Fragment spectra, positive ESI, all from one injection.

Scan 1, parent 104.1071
m/z 104.1072 [1.000] C5H14NO+ precursor / 60.0811 [0.271] C3H10N+ (loss of C2H4O) / 59.0733 [0.007] / 58.0654 [0.023] C3H8N+ (loss of C2H6O).
Annotation?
The ion is C5H14NO+. Likely class: Organonitrogen compounds. Possibly formed in the source. (p = 1.00). Elutes at 36 s. CE 40.

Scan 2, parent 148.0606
m/z 148.0607 [0.041] C5H10NO4+ precursor / 130.0502 [0.127] C5H8NO3+ (loss of H2O) / 102.0552 [0.202] C4H8NO2+ (loss of CH2O2) / 88.0395 [0.028] / 85.0286 [0.020] C4H5O2+ (loss of CH5NO2) / 84.0446 [1.000] C4H6NO+ (loss of CH2O2 + H2O) / 56.0498 [0.047] C3H6N+ (loss of C2H4O4).
Best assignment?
glutamic acid, C5H9NO4, [M+H]+, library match (level 2). SMILES NC(CCC(=O)O)C(=O)O. Belongs to Carboxylic acids and derivatives. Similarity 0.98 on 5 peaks. Elutes at 40 s. CE 40.

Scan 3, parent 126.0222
m/z 126.0222 [1.000] C2H8NO3S+ precursor / 108.9956 [0.044] C2H5O3S+ (loss of NH3) / 108.0116 [0.595] C2H6NO2S+ (loss of H2O).
What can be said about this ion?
The ion is C2H8NO3S+. (p = 1.00). Elutes at 39 s. CE 40.
Ranked candidates for C2H7NO3S [M+H]+: 0.18 Taurine, NCCS(=O)(=O)O | 0.82 something else

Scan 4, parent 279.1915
m/z 162.1128 [1.000] C7H16NO3+ (loss of C5H11NO2) / 103.0392 [0.112] C4H7O3+ (loss of C8H20N2O2) / 102.0916 [0.025] / 85.0286 [0.026] / 60.0811 [0.066] C3H10N+.
Best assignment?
Best ion formula, uncertain: C12H27N2O5+. Another ion of the same compound would help confirm this. (p = 0.79). Elutes at 40 s. CE 40.

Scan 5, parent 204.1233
m/z 204.1234 [0.436] C9H18NO4+ precursor / 145.0498 [0.123] C6H9O4+ (loss of C3H9N) / 144.1022 [0.033] / 85.0286 [1.000] C4H5O2+ (loss of C5H13NO2) / 60.0811 [0.117] C3H10N+ (loss of C6H8O4).
What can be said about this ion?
The ion is C9H18NO4+. Likely class: Carboxylic acids and derivatives. (p = 1.00). Elutes at 41 s. CE 40.

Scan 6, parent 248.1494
m/z 248.1495 [0.704] C11H22NO5+ precursor / 204.1233 [0.023] / 189.0761 [0.105] C8H13O5+ (loss of C3H9N) / 145.0497 [0.020] / 144.1022 [0.068] C7H14NO2+ (loss of C4H8O3) / 103.0392 [0.114] C4H7O3+ (loss of C7H15NO2) / 85.0286 [1.000] C4H5O2+ (loss of C7H17NO3) / 60.0811 [0.109] C3H10N+ (loss of C8H12O5).
Annotation?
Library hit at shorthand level: CAR 4:0;O | C11H21NO5 | [M+H]+. Only the carbons, unsaturation and extra oxygens of the chain are known. Belongs to acylcarnitine. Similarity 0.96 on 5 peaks. Elutes at 42 s. CE 40.

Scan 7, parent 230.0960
m/z 230.0961 [0.248] C9H16N3O2S+ precursor / 186.1064 [0.499] C8H16N3S+ (loss of CO2) / 143.0277 [0.021] C5H7N2OS+ (loss of C4H9NO) / 127.0327 [1.000] C5H7N2S+ (loss of C4H9NO2) / 100.0218 [0.077] C4H6NS+ (loss of C5H10N2O2) / 86.0061 [0.023] C3H4NS+ (loss of C6H12N2O2) / 69.0575 [0.083] / 68.0497 [0.054] C4H6N+ (loss of C5H10N2O2S) / 60.0811 [0.214] C3H10N+ protonated trimethylamine.
Which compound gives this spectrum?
Level 2: Ergothioneine | C9H15N3O2S | [M+H]+ | C[N+](C)(C)C(Cc1c[nH]c(=S)[nH]1)C(=O)[O-] Regioisomers cannot be ruled out by MS2. Belongs to Carboxylic acids and derivatives. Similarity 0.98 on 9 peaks. Elutes at 42 s. CE 40.

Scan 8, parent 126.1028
m/z 126.1028 [0.177] C6H12N3+ precursor / 109.0762 [1.000] C6H9N2+ (loss of NH3) / 102.9704 [0.034] / 97.0762 [0.060] C5H9N2+ (loss of CH3N) / 84.9599 [0.179] / 68.0497 [0.071] C4H6N+ (loss of C2H6N2).
What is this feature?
The ion is C6H12N3+. Likely class: Organonitrogen compounds. (p = 1.00). Elutes at 33 s. CE 40.

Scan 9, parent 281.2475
m/z 263.2369 [0.589] C18H31O+ (loss of H2O) / 254.8892 [0.206] / 245.2272 [0.653] C18H29+ (loss of 2 H2O) / 226.8941 [0.398] / 221.2268 [0.129] C16H29+ (loss of C2H4O2) / 219.8500 [0.126] / 208.8843 [0.130] / 180.8886 [0.240] / 179.1434 [0.133] C12H19O+ (loss of C6H14O) / 175.1489 [0.196] / 165.1275 [0.206] C11H17O+ (loss of C7H16O) / 161.1328 [0.259] / 151.1124 [0.162] C10H15O+ (loss of C8H18O) / 149.1327 [0.165] C11H17+ (loss of C7H16O2) / 147.1171 [0.237] C11H15+ (loss of C7H18O2) / 133.1016 [0.290] C10H13+ (loss of C8H20O2) / 125.1326 [0.137] C9H17+ (loss of C9H16O2) / 123.1171 [0.264] C9H15+ (loss of C9H18O2) / 121.1013 [0.179] C9H13+ (loss of C9H20O2) / 119.0858 [0.288] C9H11+ (loss of C9H22O2) / 111.1171 [0.283] C8H15+ (loss of C10H18O2) / 109.1015 [0.470] C8H13+ (loss of C10H20O2) / 107.0856 [0.207] C8H11+ (loss of C10H22O2) / 105.0700 [0.253] C8H9+ (loss of C10H24O2) / 97.1014 [0.830] C7H13+ (loss of C11H20O2) / 97.0651 [0.130] C6H9O+ (loss of C12H24O) / 95.0855 [0.686] C7H11+ (loss of C11H22O2) / 93.0702 [0.390] C7H9+ (loss of C11H24O2) / 91.0544 [0.314] C7H7+ (loss of C11H26O2) / 83.0856 [0.796] C6H11+ (loss of C12H22O2) / 81.0700 [0.586] C6H9+ / 79.0545 [0.185] C6H7+ / 69.0701 [1.000] C5H9+ / 67.0545 [0.385] C5H7+ / 57.0703 [0.236] C4H9+ / 55.0546 [0.427] C4H7+.
What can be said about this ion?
The ion is C18H33O2+. Likely class: Fatty Acyls. (p = 1.00). Elutes at 22 s. CE 40.

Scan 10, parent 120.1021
m/z 120.1021 [0.778] C5H14NO2+ precursor / 102.0915 [1.000] C5H12NO+ (loss of H2O) / 102.0552 [0.032] / 74.0602 [0.115] C3H8NO+ (loss of C2H6O) / 60.0811 [0.023] / 59.0732 [0.033] / 58.0654 [0.030] / 56.0498 [0.076] C3H6N+ (loss of C2H8O2).
Annotation?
The ion is C5H14NO2+. (p = 1.00). Elutes at 38 s. CE 40.

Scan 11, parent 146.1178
m/z 146.1178 [0.619] C7H16NO2+ precursor / 87.0442 [1.000] C4H7O2+ (loss of C3H9N) / 60.0811 [0.376] C3H10N+ (loss of C4H6O2).
Identity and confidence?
The ion is C7H16NO2+. (p = 1.00). Elutes at 40 s. CE 40.

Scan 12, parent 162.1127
m/z 162.1127 [1.000] C7H16NO3+ precursor / 103.0392 [0.353] C4H7O3+ (loss of C3H9N) / 102.0915 [0.107] C5H12NO+ (loss of C2H4O2) / 85.0286 [0.129] C4H5O2+ (loss of C3H11NO) / 60.0811 [0.205] C3H10N+ (loss of C4H6O3) / 57.0338 [0.011].
Identity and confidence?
The ion is C7H16NO3+. (p = 1.00). Elutes at 37 s. CE 40.

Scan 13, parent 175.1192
m/z 175.1194 [0.576] C6H15N4O2+ precursor / 158.0927 [0.132] C6H12N3O2+ (loss of NH3) / 157.1086 [0.025] / 130.0978 [0.204] C5H12N3O+ (loss of CH3NO) / 116.0708 [0.448] C5H10NO2+ (loss of CH5N3) / 112.0872 [0.052] C5H10N3+ (loss of CH5NO2) / 72.0810 [0.050] C4H10N+ (loss of C2H5N3O2) / 70.0653 [1.000] C4H8N+ (loss of C2H7N3O2) / 60.0560 [0.390].
Best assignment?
[M+H]+ of Arginine (C6H14N4O2); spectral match. N=C(N)NCCCC(N)C(=O)O. Belongs to Carboxylic acids and derivatives. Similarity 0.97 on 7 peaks. Elutes at 38 s. CE 40.

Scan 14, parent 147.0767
m/z 147.0767 [0.029] C5H11N2O3+ precursor / 130.0502 [0.542] C5H8NO3+ (loss of NH3) / 102.0551 [0.043] C4H8NO2+ (loss of CH3NO) / 101.0711 [0.035] C4H9N2O+ (loss of CH2O2) / 84.0810 [0.030] / 84.0446 [1.000] C4H6NO+ (loss of CH5NO2) / 56.0498 [0.025] C3H6N+ (loss of C2H5NO3).
What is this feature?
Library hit: Glutamine; C5H10N2O3; [M+H]+; NC(=O)CCC(N)C(=O)O. Regioisomers cannot be ruled out by MS2. Compound class: Carboxylic acids and derivatives. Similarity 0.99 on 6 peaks. Elutes at 39 s. CE 40.

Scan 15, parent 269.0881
m/z 137.0461 [1.000] C5H5N4O+ (loss of C5H8O4).
What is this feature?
The ion is C10H13N4O5+. (p = 1.00). Elutes at 43 s. CE 40.
Ranked candidates for C10H12N4O5 [M+H]+: 0.32 Inosine, O=c1nc[nH]c2c1ncn2C1OC(CO)C(O)C1O | 0.05 Allopurinol riboside, OCC1OC(n2ncc3c(O)ncnc32)C(O)C1O | 0.63 something else

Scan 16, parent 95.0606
m/z 95.0606 [1.000] C5H7N2+ precursor / 87.8704 [0.008] / 86.9363 [0.007] / 79.9980 [0.007] / 68.0497 [0.232] C4H6N+ (loss of HCN) / 67.0544 [0.020] / 67.0418 [0.014] / 64.0683 [0.008].
What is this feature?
The ion is C5H7N2+. (p = 0.92). Elutes at 35 s. CE 40.

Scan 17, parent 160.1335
m/z 160.1335 [1.000] C8H18NO2+ precursor / 101.0599 [0.500] C5H9O2+ (loss of C3H9N) / 83.0493 [0.107] C5H7O+ (loss of C3H11NO) / 60.0811 [0.272] C3H10N+ (loss of C5H8O2) / 59.0495 [0.039] C3H7O+ (loss of C5H11NO) / 55.0546 [0.194] C4H7+ (loss of C4H11NO2).
Identity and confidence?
The ion is C8H18NO2+. (p = 1.00). Elutes at 41 s. CE 40.

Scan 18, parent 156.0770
m/z 156.0771 [0.147] C6H10N3O2+ precursor / 110.0715 [1.000] C5H8N3+ histidine immonium / 95.0606 [0.064] C5H7N2+ (loss of CH3NO2) / 93.0449 [0.059] C5H5N2+ (loss of CH5NO2) / 83.0605 [0.077] C4H7N2+ (loss of C2H3NO2) / 82.0527 [0.021].
Annotation?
Neutral formula C6H9N3O2 ([M+H]+); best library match histidine, SMILES [nH]1cnc(CC(N)C(=O)O)c1. A positional isomer or stereoisomer could give the same spectrum. (Organic acids and derivatives / Carboxylic acids and derivatives). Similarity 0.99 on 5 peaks. Elutes at 38 s. CE 40.

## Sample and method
Organism: Mus musculus
Mass spectrometer: Thermo Q Exactive HF hybrid Orbitrap
Treatment: cold exposure 4 C
Time: 2 days
Genotype: wild type
Method: positive mode, BEH C18
Material: brown adipose tissue
Data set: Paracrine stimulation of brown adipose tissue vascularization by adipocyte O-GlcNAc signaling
